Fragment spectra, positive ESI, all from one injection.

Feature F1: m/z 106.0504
peaks = [(60.0453, 100, "C2H6NO+"), (88.0401, 15, "C3H6NO2+"), (79.0550, 13), (106.0505, 6, "C3H8NO3+ precursor")]
Composition C3H8NO3+; not identified further. Class: Carboxylic acids and derivatives. Estimated probability 1.00. Retention time: 0.4 min.

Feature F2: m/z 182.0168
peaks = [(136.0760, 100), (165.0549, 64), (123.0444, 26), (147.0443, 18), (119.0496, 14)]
Not annotated. Retention time: 3.3 min.

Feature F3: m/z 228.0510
peaks = [(158.0453, 100, "C6H8NO4+"), (112.0399, 83, "C5H6NO2+"), (168.0295, 79, "C7H6NO4+"), (194.9412, 65), (182.0452, 59, "C8H8NO4+"), (139.0394, 47, "C7H7O3+"), (212.9518, 41), (122.0241, 37, "C6H4NO2+"), (228.0512, 33, "C9H10NO6+ precursor"), (136.0398, 30, "C7H6NO2+"), (154.0504, 25, "C7H8NO3+"), (138.0556, 24, "C7H8NO2+"), (84.0452, 23, "C4H6NO+"), (69.0708, 22), (200.0560, 17, "C8H10NO5+"), (83.0865, 17), (149.1328, 17), (93.0707, 17, "C7H9+"), (205.9884, 13), (57.0708, 13), (97.1018, 13), (153.1277, 12)]
Composition C9H10NO6+; not identified further. Estimated probability 0.99. Retention time: 0.8 min.

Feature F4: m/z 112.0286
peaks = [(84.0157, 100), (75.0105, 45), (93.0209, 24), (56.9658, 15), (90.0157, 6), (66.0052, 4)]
No confident match or formula. Retention time: 0.4 min.

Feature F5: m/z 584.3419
peaks = [(223.1558, 100), (110.0718, 57, "C5H8N3+"), (251.1508, 53), (290.1620, 19), (86.0972, 15, "C5H12N+"), (178.1345, 14, "C10H16N3+"), (70.0660, 11, "C4H8N+"), (138.0665, 11, "C6H8N3O+"), (352.1987, 7), (215.1398, 6, "C10H19N2O3+"), (316.1782, 6), (187.1448, 5, "C9H19N2O2+"), (334.1883, 5), (206.1295, 4, "C11H16N3O+")]
Ion C26H46N7O8+, likely [M+H]+ of C26H45N7O8; structure open. Class: Polypeptides. Estimated probability 0.99. Retention time: 7.9 min.

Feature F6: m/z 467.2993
peaks = [(209.1403, 100), (237.1351, 77, "C11H17N4O2+"), (110.0718, 61, "C5H8N3+"), (332.2090, 35, "C17H26N5O2+"), (223.1559, 28), (84.0815, 19, "C5H10N+"), (251.1509, 19, "C12H19N4O2+"), (70.0660, 18, "C4H8N+"), (86.0972, 14, "C5H12N+"), (72.0816, 13, "C4H10N+"), (116.0711, 11, "C5H10NO2+"), (138.0664, 10, "C6H8N3O+"), (350.2197, 8, "C17H28N5O3+"), (164.1187, 8, "C9H14N3+"), (185.1655, 7, "C10H21N2O+"), (112.0511, 7, "C4H6N3O+"), (213.1602, 7, "C11H21N2O2+"), (152.0573, 6, "C5H6N5O+"), (84.0451, 5, "C4H6NO+"), (74.0609, 5, "C3H8NO+"), (183.1499, 4, "C10H19N2O+"), (129.1026, 4, "C6H13N2O+")]
Ion C22H39N6O5+, likely [M+H]+ of C22H38N6O5; structure open. Class: Polypeptides. Estimated probability 0.96. Retention time: 8.0 min.

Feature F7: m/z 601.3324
peaks = [(300.1310, 100, "C11H18N5O5+"), (213.1239, 55, "C10H17N2O3+"), (407.2299, 50, "C20H31N4O5+"), (310.1779, 50, "C15H24N3O4+"), (283.1049, 46, "C11H15N4O5+"), (354.1779, 44, "C15H24N5O5+"), (86.0972, 41, "C5H12N+"), (229.0938, 39, "C8H13N4O4+"), (382.1725, 38, "C16H24N5O6+"), (271.1772, 23, "C12H23N4O3+"), (195.1134, 21, "C10H15N2O2+"), (126.0554, 20, "C6H8NO2+"), (323.1359, 19, "C14H19N4O5+"), (413.2176, 19), (396.1863, 19), (395.2119, 18, "C27H27N2O+"), (214.1189, 18, "C9H16N3O3+"), (186.0880, 18, "C7H12N3O3+"), (299.1721, 17, "C13H23N4O4+"), (129.1027, 17, "C6H13N2O+"), (311.1359, 16, "C13H19N4O5+"), (394.2103, 15, "C18H28N5O5+")]
Ion C30H45N6O7+, likely [M+H]+ of C30H44N6O7; structure open. Estimated probability 0.94. Retention time: 7.9 min.
Ranked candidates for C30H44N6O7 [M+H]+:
  O=C(O)C1CCCN1C(=O)C1CCCN1C(=O)C1CCCN1C(=O)C1CCCN1C(=O)C1CCCN1C(=O)C1CCCN1 (57%)
  other (43%)

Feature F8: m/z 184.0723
peaks = [(184.0725, 100, "C7H10N3O3+ precursor"), (138.0665, 53, "C6H8N3O+"), (166.0616, 30, "C7H8N3O2+"), (117.9803, 11), (96.0451, 11, "C5H6NO+"), (114.0555, 8, "C5H8NO2+"), (105.0341, 8), (57.0709, 7, "C4H9+"), (57.0346, 5, "C3H5O+"), (113.9642, 5), (95.0861, 5), (164.9850, 5), (71.0864, 4), (116.9724, 4), (109.1016, 4), (93.0556, 4), (106.0377, 4), (114.9567, 4), (75.0448, 4, "C3H7O2+"), (140.0820, 3, "C6H10N3O+"), (81.0707, 3, "C6H9+"), (121.0652, 3)]
Ion C7H10N3O3+, likely [M+H]+ of C7H9N3O3; structure open. Class: Diazines. Estimated probability 0.98. Retention time: 0.8 min.
Ranked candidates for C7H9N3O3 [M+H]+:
  Cc1nc(N)[nH]c(=O)c1CC(=O)O (43%)
  other (57%)

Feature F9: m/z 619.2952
peaks = [(245.0773, 100, "C9H13N2O6+"), (129.1026, 54, "C6H13N2O+"), (272.1248, 52, "C11H18N3O5+"), (157.0976, 51, "C7H13N2O2+"), (72.0816, 46, "C4H10N+"), (217.0825, 20, "C8H13N2O5+"), (401.1679, 17), (183.1497, 16, "C10H19N2O+"), (201.1240, 15, "C9H17N2O3+"), (344.1461, 13, "C14H22N3O7+"), (373.1729, 11), (120.0660, 10, "C4H10NO3+"), (211.1446, 9, "C11H19N2O2+"), (326.1721, 9, "C15H24N3O5+"), (219.1345, 9, "C9H19N2O4+"), (70.0660, 8, "C4H8N+"), (298.1406, 7, "C13H20N3O5+"), (102.0555, 7, "C4H8NO2+"), (185.0562, 7, "C7H9N2O4+"), (183.1136, 6, "C9H15N2O2+"), (229.1187, 6, "C10H17N2O4+"), (302.0996, 5, "C11H16N3O7+")]
Ion C25H43N6O12+, likely [M+H]+ of C25H42N6O12; structure open. Class: Carboxylic acids and derivatives. Estimated probability 0.95. Retention time: 8.0 min.

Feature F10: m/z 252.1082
peaks = [(216.0871, 100, "C9H14NO5+"), (144.0658, 89, "C6H10NO3+"), (170.0815, 45, "C8H12NO3+"), (234.0975, 34, "C9H16NO6+"), (198.0766, 28, "C9H12NO4+"), (98.0606, 20, "C5H8NO+"), (102.0555, 16, "C4H8NO2+"), (97.0290, 12, "C5H5O2+"), (186.0766, 12, "C8H12NO4+"), (188.0923, 10, "C8H14NO4+"), (152.0708, 10, "C8H10NO2+"), (172.0609, 9, "C7H10NO4+"), (154.0501, 8, "C7H8NO3+"), (108.0449, 7, "C6H6NO+"), (120.0658, 6, "C4H10NO3+"), (156.0658, 6, "C7H10NO3+"), (130.0503, 6, "C5H8NO3+"), (116.0710, 6, "C5H10NO2+"), (74.0608, 5, "C3H8NO+"), (136.0395, 5, "C7H6NO2+"), (113.0476, 4), (206.1032, 4, "C8H16NO5+")]
Ion C9H18NO7+, likely [M+H]+ of C9H17NO7; structure open. Class: Carboxylic acids and derivatives. Estimated probability 0.98. Retention time: 0.1 min.
Ranked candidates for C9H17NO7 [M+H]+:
  CC(O)C(O)C(O)C(=O)NC(C)(CO)C(=O)O (5%)
  CC(O)C(NC(C=O)C(O)C(O)CO)C(=O)O (in silico) (5%)
  other (90%)

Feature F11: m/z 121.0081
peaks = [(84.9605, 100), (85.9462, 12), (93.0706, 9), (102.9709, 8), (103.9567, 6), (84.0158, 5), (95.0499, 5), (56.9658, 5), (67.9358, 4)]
Unknown. Retention time: 1.7 min.

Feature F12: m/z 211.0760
peaks = [(105.0340, 100, "C7H5O+"), (195.9417, 15), (192.9620, 11), (166.9460, 5), (95.0861, 4), (165.0914, 4), (109.1019, 4)]
Composition C14H11O2+; not identified further. Estimated probability 0.93. Retention time: 4.9 min.
Ranked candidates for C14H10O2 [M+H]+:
  Benzil, O=C(C(=O)c1ccccc1)c1ccccc1 (26%)
  other (74%)

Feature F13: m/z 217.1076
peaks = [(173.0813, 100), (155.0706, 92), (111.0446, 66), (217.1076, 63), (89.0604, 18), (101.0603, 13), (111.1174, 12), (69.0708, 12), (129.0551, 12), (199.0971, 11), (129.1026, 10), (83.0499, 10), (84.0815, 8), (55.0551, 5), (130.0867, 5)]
Unassigned. Retention time: 3.2 min.

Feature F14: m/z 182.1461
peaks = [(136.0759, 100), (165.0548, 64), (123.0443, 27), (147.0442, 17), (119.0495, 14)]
Unassigned. Retention time: 3.3 min.

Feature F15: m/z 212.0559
peaks = [(139.0393, 100, "C7H7O3+"), (195.0294, 51, "C9H7O5+"), (166.0503, 28, "C8H8NO3+"), (74.0245, 26, "C2H4NO2+"), (105.0341, 22, "C7H5O+"), (194.9412, 17), (148.0396, 17, "C8H6NO2+"), (212.0560, 15, "C9H10NO5+ precursor"), (149.0238, 13, "C8H5O3+"), (194.0454, 12, "C9H8NO4+"), (106.0376, 11), (196.9204, 9), (177.0190, 6, "C9H5O4+"), (196.9386, 5), (131.0018, 4), (149.0125, 4)]
Ion C9H10NO5+, likely [M+H]+ of C9H9NO5; structure open. Estimated probability 0.98. Retention time: 2.1 min.
Ranked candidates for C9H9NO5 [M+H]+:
  Topaquinone, NC(CC1=CC(=O)C(=O)C=C1O)C(=O)O (32%)
  NC(CC1=CC(=O)C=C(O)C1=O)C(=O)O (4%)
  other (64%)

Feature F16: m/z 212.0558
peaks = [(139.0394, 100, "C7H7O3+"), (212.0556, 50, "C9H10NO5+ precursor"), (105.0341, 48, "C7H5O+"), (166.0502, 45, "C8H8NO3+"), (74.0245, 36, "C2H4NO2+"), (195.0295, 32, "C9H7O5+"), (194.9415, 31), (106.0374, 22), (148.0398, 13, "C8H6NO2+"), (120.0449, 13, "C7H6NO+"), (196.9201, 13), (111.0446, 12, "C6H7O2+"), (194.0449, 12, "C9H8NO4+"), (196.9387, 9), (93.0342, 7, "C6H5O+"), (120.0149, 7), (138.0552, 7, "C7H8NO2+"), (149.0120, 6), (95.0862, 5), (166.9845, 5), (110.0604, 5, "C6H8NO+"), (193.9512, 5)]
Ion C9H10NO5+, likely [M+H]+ of C9H9NO5; structure open. Estimated probability 0.98. Retention time: 1.6 min.
Ranked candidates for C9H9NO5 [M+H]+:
  Topaquinone, NC(CC1=CC(=O)C(=O)C=C1O)C(=O)O (32%)
  NC(CC1=CC(=O)C=C(O)C1=O)C(=O)O (4%)
  other (64%)

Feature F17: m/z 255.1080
peaks = [(85.0292, 100, "C4H5O2+"), (93.0554, 84, "C3H9O3+"), (57.0345, 50, "C3H5O+"), (75.0449, 49, "C3H7O2+"), (127.0395, 27, "C6H7O3+"), (97.0292, 22, "C5H5O2+"), (145.0501, 19, "C6H9O4+"), (73.0293, 11, "C3H5O2+"), (164.9852, 11), (109.0290, 11, "C6H5O2+"), (163.0268, 10), (91.0397, 10, "C3H7O3+"), (69.0345, 9, "C4H5O+"), (106.0506, 8), (206.9960, 8), (61.0294, 7, "C2H5O2+"), (76.0402, 7), (69.0708, 6, "C5H9+"), (99.0448, 6, "C5H7O2+"), (83.0863, 5, "C6H11+"), (180.0181, 5), (71.0864, 4, "C5H11+")]
Ion C9H19O8+, likely [M+H]+ of C9H18O8; structure open. Estimated probability 0.99. Retention time: 0.2 min.
Ranked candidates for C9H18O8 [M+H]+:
  OCC(O)COC1OC(CO)C(O)C(O)C1O (30%)
  2-(alpha-galactosyl)glycerol, OCC(CO)OC1OC(CO)C(O)C(O)C1O (23%)
  OCC(CO)OC1(O)COC(CO)C(O)C1O (5%)
  other (42%)

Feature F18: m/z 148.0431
peaks = [(84.0451, 100, "C4H6NO+"), (102.0556, 34, "C4H8NO2+"), (130.0503, 34), (148.0426, 10, "C5H10NO2S+ precursor"), (84.0815, 10, "C5H10N+"), (120.0119, 7, "C3H6NO2S+"), (130.9669, 7), (74.0068, 7, "C2H4NS+"), (89.9406, 6)]
Composition C5H10NO2S+; not identified further. Class: Carboxylic acids and derivatives. Estimated probability 1.00. Retention time: 1.3 min.

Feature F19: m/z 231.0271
peaks = [(98.9848, 100, "H4O4P+"), (97.0291, 41, "C5H5O2+"), (115.0395, 31, "C5H7O3+"), (133.0499, 21, "C5H9O4+"), (87.0448, 19, "C4H7O2+"), (73.0293, 15, "C3H5O2+"), (69.0344, 13, "C4H5O+"), (85.0292, 12, "C4H5O2+"), (57.0345, 10, "C3H5O+"), (101.0238, 4, "C4H5O3+"), (55.0188, 4, "C3H3O+")]
Ion C5H12O8P+, likely [M+H]+ of C5H11O8P; structure open. Estimated probability 0.94. Retention time: 0.4 min.
Ranked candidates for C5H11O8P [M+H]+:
  Ribulose 5-phosphate, O=C(CO)C(O)C(O)COP(=O)(O)O (33%)
  other (67%)

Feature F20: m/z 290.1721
peaks = [(143.1183, 100, "C7H15N2O+"), (112.0511, 39, "C4H6N3O+"), (86.0972, 37, "C5H12N+"), (126.0667, 33, "C5H8N3O+"), (120.0660, 19, "C4H10NO3+"), (70.0660, 14, "C4H8N+"), (171.1132, 13, "C8H15N2O2+"), (97.0291, 13, "C5H5O2+"), (272.1610, 10, "C12H22N3O4+"), (84.0816, 9, "C5H10N+"), (127.0706, 9), (116.0712, 9, "C5H10NO2+"), (113.0546, 8), (215.1394, 8, "C10H19N2O3+"), (74.0609, 6, "C3H8NO+"), (110.0718, 5, "C5H8N3+"), (72.0817, 4, "C4H10N+"), (187.0721, 4, "C7H11N2O4+"), (102.0556, 4, "C4H8NO2+")]
Ion C12H24N3O5+, likely [M+H]+ of C12H23N3O5; structure open. Estimated probability 0.92. Retention time: 7.0 min.
Ranked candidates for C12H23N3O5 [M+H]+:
  Gly-Ile-Thr, CCC(C)C(NC(=O)CN)C(=O)NC(C(=O)O)C(C)O (7%)
  Gly-Leu-Thr, CC(C)CC(NC(=O)CN)C(=O)NC(C(=O)O)C(C)O (4%)
  other (89%)

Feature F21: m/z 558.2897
peaks = [(173.0925, 100, "C7H13N2O3+"), (260.1248, 38, "C10H18N3O5+"), (358.2092, 24), (228.1347, 22, "C10H18N3O3+"), (86.0971, 17, "C5H12N+"), (386.2046, 15, "C16H28N5O6+"), (297.1569, 15), (216.0984, 14, "C8H14N3O4+"), (368.1937, 14), (185.0927, 14, "C8H13N2O3+"), (197.1291, 13, "C10H17N2O2+"), (340.1987, 13), (341.1826, 13), (171.1132, 12, "C8H15N2O2+"), (143.1183, 12, "C7H15N2O+"), (255.1093, 11), (284.1613, 11, "C13H22N3O4+"), (271.1771, 10, "C12H23N4O3+"), (273.1201, 9), (110.0719, 8, "C5H8N3+"), (242.1139, 7, "C10H16N3O4+"), (315.1671, 7)]
Ion C23H40N7O9+, likely [M+H]+ of C23H39N7O9; structure open. Estimated probability 0.98. Retention time: 7.9 min.

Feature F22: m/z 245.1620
peaks = [(245.1616, 100, "C10H21N4O3+ precursor"), (113.0352, 81, "C4H5N2O2+"), (115.0396, 38, "C5H7O3+"), (186.1132, 34, "C9H16NO3+"), (158.0929, 32, "C6H12N3O2+"), (175.1196, 32, "C6H15N4O2+"), (228.1351, 31, "C10H18N3O3+"), (116.0712, 18, "C5H10NO2+"), (185.1294, 17, "C9H17N2O2+"), (70.0660, 17, "C4H8N+"), (115.0872, 16, "C5H11N2O+"), (87.0449, 12, "C4H7O2+"), (57.0709, 10, "C4H9+"), (113.0715, 9, "C5H9N2O+"), (86.0972, 8, "C5H12N+"), (112.0875, 8, "C5H10N3+"), (84.0817, 8, "C5H10N+"), (227.1512, 4, "C10H19N4O2+"), (60.0566, 4), (133.0502, 4), (227.0357, 4), (71.0863, 4, "C5H11+")]
Ion C10H21N4O3+, likely [M+H]+ of C10H20N4O3; structure open. Class: Carboxylic acids and derivatives. Estimated probability 0.91. Retention time: 6.6 min.
Ranked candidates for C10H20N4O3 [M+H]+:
  C4:0 N-Acyl Arginine, CCCC(=O)NC(CCCNC(=N)N)C(=O)O (in silico) (11%)
  other (89%)

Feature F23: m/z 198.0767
peaks = [(152.0710, 100, "C8H10NO2+"), (139.0394, 35, "C7H7O3+"), (181.0501, 33, "C9H9O4+"), (135.0445, 21, "C8H7O2+"), (163.0394, 8, "C9H7O3+"), (198.0769, 7, "C9H12NO4+ precursor"), (73.9459, 7)]
Ion C9H12NO4+, likely [M+H]+ of C9H11NO4; structure open. Class: Carboxylic acids and derivatives. Estimated probability 0.98. Retention time: 5.8 min.
Ranked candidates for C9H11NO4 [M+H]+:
  dopa, NC(Cc1ccc(O)c(O)c1)C(=O)O (22%)
  other (78%)

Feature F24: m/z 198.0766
peaks = [(152.0710, 100, "C8H10NO2+"), (139.0393, 37, "C7H7O3+"), (181.0500, 35, "C9H9O4+"), (73.9458, 28), (135.0445, 19, "C8H7O2+"), (105.9354, 16), (91.9562, 15), (55.9354, 14), (109.1018, 9), (140.0344, 8, "C6H6NO3+"), (163.0395, 7, "C9H7O3+"), (198.0766, 6, "C9H12NO4+ precursor"), (107.9509, 5), (89.9407, 4), (125.9614, 4)]
Ion C9H12NO4+, likely [M+H]+ of C9H11NO4; structure open. Estimated probability 0.94. Retention time: 1.5 min.
Ranked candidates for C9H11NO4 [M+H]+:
  dopa, NC(Cc1ccc(O)c(O)c1)C(=O)O (12%)
  other (88%)

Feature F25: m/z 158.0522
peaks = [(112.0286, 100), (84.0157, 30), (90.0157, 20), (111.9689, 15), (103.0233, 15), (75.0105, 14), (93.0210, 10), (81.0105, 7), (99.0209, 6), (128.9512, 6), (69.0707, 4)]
Not annotated. Retention time: 0.9 min.

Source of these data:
Species: Mus musculus
MS platform: Q-Exactive
Study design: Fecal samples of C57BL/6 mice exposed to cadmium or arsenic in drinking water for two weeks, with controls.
Medium: drinking water
Strain: C57BL/6
Material: feces
Time: 2 weeks exposure
Method: nanoLC Q-Exactive positive DDA
Title: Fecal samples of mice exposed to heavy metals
